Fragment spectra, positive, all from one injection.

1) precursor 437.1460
263.081	1.00 [C16H11N2O2+]
281.092	0.46 [C16H13N2O3+]
309.088	0.41 [C17H13N2O4+]
264.084	0.16
291.076	0.12 [C17H11N2O3+]
310.090	0.08
419.135	0.08 [C22H19N4O5+ (loss of H2O)]
282.094	0.07
437.146	0.06 [C22H21N4O6+ (precursor)]
308.103	0.06 [C17H14N3O3+]
Annotation: C22H21N4O6+; most likely C22H20N4O6 as [M+H]+. No structure assigned. Confidence 0.98. RT 252 s.
Possible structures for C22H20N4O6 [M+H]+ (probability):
- NC(=O)CCC(NC(=O)c1cc2c([nH]c3ccccc32)c(-c2ccc(CO)o2)n1)C(=O)O (in silico) (22%)
- none of these (78%)

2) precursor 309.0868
263.081	1.00 [C16H11N2O2+ (loss of CH2O2)]
264.085	0.18
206.083	0.16 [C14H10N2+•]
281.092	0.14 [C16H13N2O3+ (loss of CO)]
309.087	0.07 [C17H13N2O4+ (precursor)]
235.086	0.06 [C15H11N2O+ (loss of C2H2O3)]
207.090	0.06
205.076	0.05 [C14H9N2+]
180.080	0.03
Annotation: Composition C17H13N2O4+; not identified further. Confidence 1.00. RT 254 s.

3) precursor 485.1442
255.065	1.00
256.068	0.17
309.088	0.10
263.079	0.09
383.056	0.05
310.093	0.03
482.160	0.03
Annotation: Unassigned. RT 255 s.

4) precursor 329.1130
293.092	1.00 [C17H13N2O3+ (loss of 2 H2O)]
265.097	0.91 [C16H13N2O2+ (loss of CH2O2 + H2O)]
311.103	0.40 [C17H15N2O4+ (loss of H2O)]
251.082	0.40 [C15H11N2O2+ (loss of C2H6O3)]
283.108	0.34 [C16H15N2O3+ (loss of CH2O2)]
275.080	0.27 [C14H13NO5+•]
219.091	0.23 [C15H11N2+]
247.087	0.21 [C16H11N2O+ (loss of CH6O4)]
229.060	0.18
213.066	0.18 [C12H9N2O2+]
Annotation: C17H17N2O5+; most likely C17H16N2O5 as [M+H]+. No structure assigned. Likely class: Harmala alkaloids. Confidence 0.99. RT 258 s.
Possible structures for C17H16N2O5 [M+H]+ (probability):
- O=C(O)c1cc2c([nH]c3ccccc32)c(C(=O)CCC(O)CO)n1 (in silico) (17%)
- none of these (83%)

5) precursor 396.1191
263.082	1.00 [C16H11N2O2+]
281.092	0.30 [C16H13N2O3+]
264.085	0.18
309.086	0.14
206.084	0.06
282.094	0.05
Annotation: C20H18N3O6+; most likely C20H17N3O6 as [M+H]+. No structure assigned. Confidence 0.92. RT 261 s.
Possible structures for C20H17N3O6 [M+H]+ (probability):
- O=C(NC(CO)C(=O)O)c1cc2c([nH]c3ccccc32)c(-c2ccc(CO)o2)n1 (in silico) (20%)
- none of these (80%)

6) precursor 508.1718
309.088	1.00 [C17H13N2O4+]
327.099	0.43
291.074	0.26 [C14H13NO6+•]
490.160	0.26 [C26H24N3O7+ (loss of H2O)]
281.093	0.23 [C16H13N2O3+]
299.102	0.21 [C16H15N2O4+]
310.092	0.19
255.076	0.16 [C14H11N2O3+]
508.174	0.16 [C26H26N3O8+ (precursor)]
491.162	0.14
Annotation: C26H26N3O8+; most likely C26H25N3O8 as [M+H]+. No structure assigned. Confidence 0.96. RT 263 s.

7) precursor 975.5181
457.367	1.00 [C30H49O3+]
439.356	0.87 [C30H47O2+]
163.059	0.45 [C6H11O5+]
458.373	0.43
421.344	0.34
440.360	0.27
141.018	0.23 [C6H5O4+]
615.390	0.17 [C36H55O8+]
455.345	0.15
145.050	0.14 [C6H9O4+]
Annotation: C48H79O20+; most likely C48H78O20 as [M+H]+. No structure assigned. Confidence 0.94. RT 267 s.

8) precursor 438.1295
263.081	1.00 [C16H11N2O2+]
281.092	0.38 [C16H13N2O3+]
309.088	0.30 [C17H13N2O4+]
264.085	0.22
438.129	0.09 [C22H20N3O7+ (precursor)]
291.077	0.07 [C17H11N2O3+]
282.096	0.07
310.093	0.05
235.090	0.03
Annotation: C22H20N3O7+; most likely C22H19N3O7 as [M+H]+. No structure assigned. Confidence 0.95. RT 268 s.
Possible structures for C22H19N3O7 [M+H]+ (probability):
- O=C(O)CCC(NC(=O)c1cc2c([nH]c3ccccc32)c(-c2ccc(CO)o2)n1)C(=O)O (in silico) (21%)
- none of these (79%)

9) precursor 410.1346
263.081	1.00 [C16H11N2O2+]
281.092	0.31 [C16H13N2O3+]
309.087	0.26 [C17H13N2O4+]
264.085	0.19
282.095	0.06
206.084	0.05
291.076	0.05 [C17H11N2O3+]
410.134	0.05 [C21H20N3O6+ (precursor)]
310.090	0.04
392.125	0.04 [C21H18N3O5+ (loss of H2O)]
Annotation: C21H20N3O6+; most likely C21H19N3O6 as [M+H]+. No structure assigned. Confidence 0.96. RT 271 s.
Possible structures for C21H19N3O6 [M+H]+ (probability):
- CC(O)C(NC(=O)c1cc2c([nH]c3ccccc32)c(-c2ccc(CO)o2)n1)C(=O)O (in silico) (16%)
- none of these (84%)

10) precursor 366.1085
263.081	1.00 [C16H11N2O2+]
281.092	0.24 [C16H13N2O3+ (loss of C3H3NO2)]
264.085	0.17
309.087	0.13 [C17H13N2O4+ (loss of C2H3NO)]
206.084	0.07
235.085	0.05
282.094	0.04
291.077	0.03
Annotation: C19H16N3O5+; most likely C19H15N3O5 as [M+H]+. No structure assigned. Confidence 0.96. RT 272 s.
Possible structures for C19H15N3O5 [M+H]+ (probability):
- O=C(O)CNC(=O)c1cc2c([nH]c3ccccc32)c(-c2ccc(CO)o2)n1 (in silico) (18%)
- none of these (82%)

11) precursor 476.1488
309.087	1.00 [C17H13N2O4+]
327.098	0.40 [C17H15N2O5+]
458.139	0.29 [C22H24N3O6S+ (loss of H2O)]
299.102	0.26 [C16H15N2O4+]
291.076	0.24 [C17H11N2O3+]
310.090	0.20
281.092	0.13 [C16H13N2O3+]
255.076	0.12 [C14H11N2O3+]
476.148	0.10 [C22H26N3O7S+ (precursor)]
459.141	0.09
Annotation: C22H26N3O7S+; most likely C22H25N3O7S as [M+H]+. No structure assigned. Confidence 0.99. RT 273 s.

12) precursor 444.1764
309.087	1.00 [C17H13N2O4+]
327.097	0.31 [C17H15N2O5+]
291.076	0.26
299.102	0.20 [C16H15N2O4+]
426.165	0.19 [C22H24N3O6+ (loss of H2O)]
310.091	0.17
281.091	0.16 [C16H13N2O3+]
255.077	0.12 [C14H11N2O3+]
263.082	0.11 [C16H11N2O2+]
227.081	0.10 [C13H11N2O2+]
Annotation: C22H26N3O7+; most likely C22H25N3O7 as [M+H]+. No structure assigned. Confidence 0.95. RT 274 s.

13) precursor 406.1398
263.081	1.00 [C16H11N2O2+]
281.091	0.32 [C16H13N2O3+]
309.087	0.30 [C17H13N2O4+ (loss of C5H7NO)]
264.084	0.19
291.076	0.06 [C17H11N2O3+]
310.090	0.05
406.139	0.05 [C22H20N3O5+ (precursor)]
282.094	0.05
206.083	0.05
247.086	0.04
Annotation: C22H20N3O5+; most likely C22H19N3O5 as [M+H]+. No structure assigned. Confidence 0.98. RT 279 s.
Possible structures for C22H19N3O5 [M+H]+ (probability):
- O=C(O)C1CCCN1C(=O)c1cc2c([nH]c3ccccc32)c(-c2ccc(CO)o2)n1 (in silico) (21%)
- none of these (79%)

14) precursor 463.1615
309.087	1.00 [C17H13N2O4+]
320.103	0.97 [C18H14N3O3+]
263.082	0.67 [C16H11N2O2+]
281.092	0.50 [C16H13N2O3+]
321.107	0.17
291.076	0.15 [C17H11N2O3+]
310.090	0.15
264.085	0.14
348.099	0.13
282.093	0.11
Annotation: C24H23N4O6+; most likely C24H22N4O6 as [M+H]+. No structure assigned. Confidence 0.91. RT 280 s.
Possible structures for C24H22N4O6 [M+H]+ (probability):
- O=C(NCC(=O)N1CCCC1C(=O)O)c1cc2c([nH]c3ccccc32)c(-c2ccc(CO)o2)n1 (in silico) (20%)
- none of these (80%)

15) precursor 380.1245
263.081	1.00 [C16H11N2O2+]
281.092	0.25 [C16H13N2O3+ (loss of C4H5NO2)]
264.085	0.17
309.087	0.16 [C17H13N2O4+ (loss of C3H5NO)]
206.084	0.07
235.087	0.04 [C15H11N2O+]
282.094	0.04
380.123	0.03 [C20H18N3O5+ (precursor)]
Annotation: C20H18N3O5+; most likely C20H17N3O5 as [M+H]+. No structure assigned. Confidence 0.96. RT 289 s.
Possible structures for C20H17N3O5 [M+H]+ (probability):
- CC(NC(=O)c1cc2c([nH]c3ccccc32)c(-c2ccc(CO)o2)n1)C(=O)O (in silico) (20%)
- none of these (80%)

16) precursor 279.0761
205.076	1.00 [C14H9N2+ (loss of C2H2O3)]
233.071	0.64 [C15H9N2O+ (loss of CH2O2)]
251.081	0.27 [C15H11N2O2+ (loss of CO)]
206.079	0.18
234.075	0.08
279.076	0.07 [C16H11N2O3+ (precursor)]
252.083	0.03
Annotation: C16H11N2O3+; most likely C16H10N2O3 as [M+H]+. No structure assigned. Confidence 0.99. RT 291 s.
Possible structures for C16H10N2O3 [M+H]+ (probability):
- 1-(furan-3-yl)-9H-pyrido[3,4-b]indole-3-carboxylic acid, O=C(O)c1cc2c([nH]c3ccccc32)c(-c2ccoc2)n1 (17%)
- Dehydroxymethylflazine, O=C(O)c1cc2c([nH]c3ccccc32)c(-c2ccco2)n1 (15%)
- none of these (68%)

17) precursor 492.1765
309.086	1.00 [C17H13N2O4+]
327.098	0.41 [C17H15N2O5+]
299.102	0.26 [C16H15N2O4+]
291.075	0.26
474.166	0.25 [C26H24N3O6+ (loss of H2O)]
281.092	0.19 [C16H13N2O3+]
310.091	0.19
227.082	0.15 [C13H11N2O2+]
475.167	0.10
263.081	0.10 [C16H11N2O2+]
Annotation: C26H26N3O7+; most likely C26H25N3O7 as [M+H]+. No structure assigned. Likely class: Carboxylic acids and derivatives. Confidence 0.97. RT 292 s.

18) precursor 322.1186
244.087	1.00 [C16H10N3+ (loss of C2H6O3)]
262.097	0.75 [C16H12N3O+ (loss of C2H4O2)]
245.093	0.35
290.092	0.35 [C17H12N3O2+ (loss of CH4O)]
276.114	0.27 [C17H14N3O+ (loss of CH2O2)]
263.100	0.13
261.089	0.10
272.080	0.09
233.095	0.06
277.116	0.06
Annotation: C18H16N3O3+; most likely C18H15N3O3 as [M+H]+. No structure assigned. Confidence 0.98. RT 292 s.

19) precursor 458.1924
309.087	1.00 [C17H13N2O4+]
327.098	0.36 [C17H15N2O5+]
291.076	0.27
299.102	0.27 [C16H15N2O4+]
440.182	0.23 [C23H26N3O6+ (loss of H2O)]
310.090	0.21
281.092	0.19 [C16H13N2O3+]
227.082	0.12 [C13H11N2O2+]
255.076	0.12 [C14H11N2O3+]
263.081	0.10 [C16H11N2O2+]
Annotation: C23H28N3O7+; most likely C23H27N3O7 as [M+H]+. No structure assigned. Confidence 0.93. RT 293 s.

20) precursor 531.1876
309.087	1.00 [C17H13N2O4+]
327.096	0.45
513.177	0.38 [C28H25N4O6+ (loss of H2O)]
291.077	0.26 [C17H11N2O3+]
310.092	0.19
531.188	0.18 [C28H27N4O7+ (precursor)]
299.103	0.17 [C16H15N2O4+]
255.076	0.14 [C14H11N2O3+]
188.070	0.14 [C9H8N4O+•]
281.091	0.14
Annotation: C28H27N4O7+; most likely C28H26N4O7 as [M+H]+. No structure assigned. Confidence 0.99. RT 294 s.

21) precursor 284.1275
182.096	1.00 [C13H12N+]
210.091	0.39 [C14H12NO+ (loss of C3H6O2)]
165.071	0.23 [C13H9+]
180.082	0.21 [C13H10N+]
167.073	0.13 [C12H9N+•]
183.099	0.12
181.089	0.09
256.132	0.08
115.054	0.05 [C9H7+]
211.093	0.04
Annotation: C17H18NO3+; most likely C17H17NO3 as [M+H]+. No structure assigned. Confidence 0.97. RT 300 s.

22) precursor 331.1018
109.029	1.00 [C6H5O2+]
127.039	0.98 [C6H7O3+]
97.028	0.15 [C5H5O2+]
81.034	0.11 [C5H5O+]
139.040	0.10 [C7H7O3+]
169.046	0.08
149.058	0.05
105.036	0.05
110.032	0.05
128.044	0.04
Annotation: Composition C14H19O9+; not identified further. Confidence 1.00. RT 303 s.
Possible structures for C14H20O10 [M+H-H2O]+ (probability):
- CC(=O)OCC1OC(O)C(OC(C)=O)C(OC(C)=O)C1OC(C)=O (18%)
- none of these (82%)

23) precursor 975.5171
457.368	1.00 [C30H49O3+]
439.358	0.96 [C30H47O2+]
169.049	0.54 [C8H9O4+]
163.060	0.40 [C6H11O5+]
421.345	0.36 [C30H45O+]
440.361	0.33
141.019	0.31 [C6H5O4+]
109.029	0.30 [C6H5O2+]
458.371	0.30
145.049	0.29 [C6H9O4+]
Annotation: C48H79O20+; most likely C48H78O20 as [M+H]+. No structure assigned. Confidence 0.96. RT 303 s.

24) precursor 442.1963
293.092	1.00 [C17H13N2O3+]
311.102	0.35 [C17H15N2O4+]
265.097	0.29 [C16H13N2O2+]
294.095	0.26
275.083	0.21
424.186	0.21 [C23H26N3O5+ (loss of H2O)]
251.084	0.15
283.105	0.15 [C13H17NO6+•]
299.105	0.14
442.196	0.13
Annotation: C23H28N3O6+; most likely C23H27N3O6 as [M+H]+. No structure assigned. Confidence 0.95. RT 310 s.

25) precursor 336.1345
262.097	1.00 [C16H12N3O+ (loss of C3H6O2)]
244.086	0.74
290.093	0.44 [C17H12N3O2+ (loss of C2H6O)]
263.102	0.22
233.095	0.14 [C15H11N3+•]
272.083	0.13
245.089	0.11
290.128	0.11
291.096	0.07
261.089	0.06
Annotation: C19H18N3O3+; most likely C19H17N3O3 as [M+H]+. No structure assigned. Confidence 0.96. RT 311 s.

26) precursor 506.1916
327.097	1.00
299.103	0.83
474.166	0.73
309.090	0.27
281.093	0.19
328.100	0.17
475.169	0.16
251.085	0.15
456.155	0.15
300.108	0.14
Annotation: Unassigned. RT 312 s.

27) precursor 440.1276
263.081	1.00 [C16H11N2O2+]
281.092	0.34 [C16H13N2O3+]
309.087	0.27 [C17H13N2O4+]
264.084	0.17
440.128	0.06 [C22H22N3O5S+ (precursor)]
282.095	0.06
291.077	0.06 [C17H11N2O3+]
310.089	0.05
206.084	0.04
Annotation: C22H22N3O5S+; most likely C22H21N3O5S as [M+H]+. No structure assigned. Confidence 0.99. RT 314 s.
Possible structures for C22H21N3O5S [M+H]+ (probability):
- CSCCC(NC(=O)c1cc2c([nH]c3ccccc32)c(-c2ccc(CO)o2)n1)C(=O)O (in silico) (22%)
- none of these (78%)

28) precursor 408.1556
263.082	1.00 [C16H11N2O2+]
281.092	0.35 [C16H13N2O3+]
309.087	0.29 [C17H13N2O4+ (loss of C5H9NO)]
264.084	0.19
206.083	0.06
408.155	0.05 [C22H22N3O5+ (precursor)]
291.076	0.05 [C17H11N2O3+]
282.094	0.05
310.091	0.05
235.087	0.03
Annotation: C22H22N3O5+; most likely C22H21N3O5 as [M+H]+. No structure assigned. Confidence 0.94. RT 319 s.
Possible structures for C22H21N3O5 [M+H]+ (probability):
- CC(C)C(NC(=O)c1cc2c([nH]c3ccccc32)c(-c2ccc(CO)o2)n1)C(=O)O (in silico) (23%)
- none of these (77%)

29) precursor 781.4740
423.363	1.00 [C30H47O+]
441.372	0.86 [C30H49O2+]
141.018	0.41 [C6H5O4+]
424.363	0.33
442.374	0.25
203.179	0.24 [C15H23+]
129.054	0.19 [C6H9O3+]
159.029	0.17 [C6H7O5+]
147.066	0.16 [C6H11O4+]
305.085	0.15
Annotation: C42H69O13+; most likely C42H68O13 as [M+H]+. No structure assigned. Confidence 0.98. RT 326 s.

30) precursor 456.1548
263.082	1.00 [C16H11N2O2+]
281.092	0.38 [C16H13N2O3+]
309.086	0.32 [C17H13N2O4+]
264.084	0.15
456.157	0.09 [C26H22N3O5+ (precursor)]
310.091	0.07
282.093	0.07
291.077	0.04 [C17H11N2O3+]
Annotation: C26H22N3O5+; most likely C26H21N3O5 as [M+H]+. No structure assigned. Confidence 0.92. RT 333 s.
Possible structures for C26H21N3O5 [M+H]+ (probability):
- O=C(NC(Cc1ccccc1)C(=O)O)c1cc2c([nH]c3ccccc32)c(-c2ccc(CO)o2)n1 (in silico) (21%)
- none of these (79%)

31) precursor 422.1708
263.081	1.00 [C16H11N2O2+]
281.092	0.33 [C16H13N2O3+]
309.086	0.26 [C17H13N2O4+]
264.084	0.19
282.095	0.06
422.171	0.06 [C23H24N3O5+ (precursor)]
291.077	0.06 [C17H11N2O3+]
310.091	0.05
206.083	0.04
235.086	0.03 [C15H11N2O+]
Annotation: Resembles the [M+H]+ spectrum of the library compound (CC(C)CC(NC(=O)c1cc(-c2ccccn2)nc2ccccc12)C(=O)O, m/z 364.1656); the precursor differs by +C2H2O2. Likely C23H23N3O5, observed as [M+H]+. The scaffold is a hypothesis. RT 337 s.

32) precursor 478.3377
206.102	1.00 [C8H16NO5+]
460.327	0.61 [C24H46NO7+ (loss of H2O)]
442.316	0.31 [C24H44NO6+ (loss of 2 H2O)]
204.087	0.27 [C8H14NO5+]
478.338	0.26 [C24H48NO8+ (precursor)]
340.284	0.21 [C20H38NO3+]
461.329	0.19
322.276	0.19
424.303	0.16
207.103	0.11
Annotation: C24H48NO8+; most likely C24H47NO8 as [M+H]+. No structure assigned. Confidence 0.95. RT 342 s.

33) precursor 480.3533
206.102	1.00 [C8H16NO5+]
462.340	0.66
444.333	0.36 [C24H46NO6+ (loss of 2 H2O)]
204.087	0.30 [C8H14NO5+]
463.347	0.21
342.300	0.17 [C20H40NO3+]
480.355	0.17 [C24H50NO8+ (precursor)]
324.288	0.16
282.277	0.15
426.322	0.15 [C24H44NO5+ (loss of 3 H2O)]
Annotation: C24H50NO8+; most likely C24H49NO8 as [M+H]+. No structure assigned. Confidence 0.97. RT 354 s.

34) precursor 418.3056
156.077	1.00 [C6H10N3O2+]
110.071	0.93 [C5H8N3+]
418.305	0.17 [C24H40N3O3+ (precursor)]
111.074	0.07
157.080	0.06
95.059	0.05
93.045	0.04 [C5H5N2+]
372.304	0.04
Annotation: C24H40N3O3+; most likely C24H39N3O3 as [M+H]+. No structure assigned. Likely class: Carboxylic acids and derivatives. Confidence 0.99. RT 372 s.

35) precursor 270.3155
270.315	1.00 [C18H40N+ (precursor)]
85.101	0.10 [C6H13+]
71.086	0.09 [C5H11+]
149.014	0.04
Annotation: Composition C18H40N+; not identified further. Confidence 1.00. RT 449 s.

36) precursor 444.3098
136.076	1.00 [C8H10NO+]
165.055	0.91 [C9H9O3+]
182.081	0.51 [C9H12NO3+]
123.044	0.18 [C7H7O2+]
119.050	0.12
183.085	0.11
137.078	0.09
147.044	0.08 [C9H7O2+]
166.060	0.08
91.054	0.04 [C7H7+]
Annotation: [M+H]+ of FA 18:2 amide of tyrosine, C27H41NO4; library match, given at the level the spectrum supports. RT 450 s.

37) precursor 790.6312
184.073	1.00 [C5H15NO4P+]
664.623	0.55 [C42H82NO4+]
665.631	0.23
788.618	0.15
666.636	0.07
280.260	0.06
298.265	0.05
646.611	0.05
605.568	0.04 [C43H73O+]
185.077	0.04
Annotation: Fragments are those of a phosphatidylcholine. Mass fits PC 36:0, C44H88NO8P, as [M+H]+. Only the total of carbons and double bonds is known. RT 508 s.

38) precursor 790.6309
184.073	1.00 [C5H15NO4P+]
664.626	0.39 [C42H82NO4+]
665.627	0.20
788.616	0.11
298.274	0.09 [C18H36NO2+]
125.000	0.04 [C2H6O4P+]
666.633	0.03
185.077	0.03
Annotation: Fragments are those of a phosphatidylcholine. Mass fits PC 36:0, C44H88NO8P, as [M+H]+. RT 538 s.

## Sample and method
Source given for the study: food metagenome
MS platform: maXis
Study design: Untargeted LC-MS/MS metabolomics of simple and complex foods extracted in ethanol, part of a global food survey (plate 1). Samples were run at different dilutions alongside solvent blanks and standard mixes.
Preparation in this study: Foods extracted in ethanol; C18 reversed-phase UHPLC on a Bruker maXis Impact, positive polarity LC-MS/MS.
Material: food
Dose: 10x dilution
Method: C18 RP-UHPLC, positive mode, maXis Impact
Extract: ethanol
Data set: FOOD Project - Plate 1
Repository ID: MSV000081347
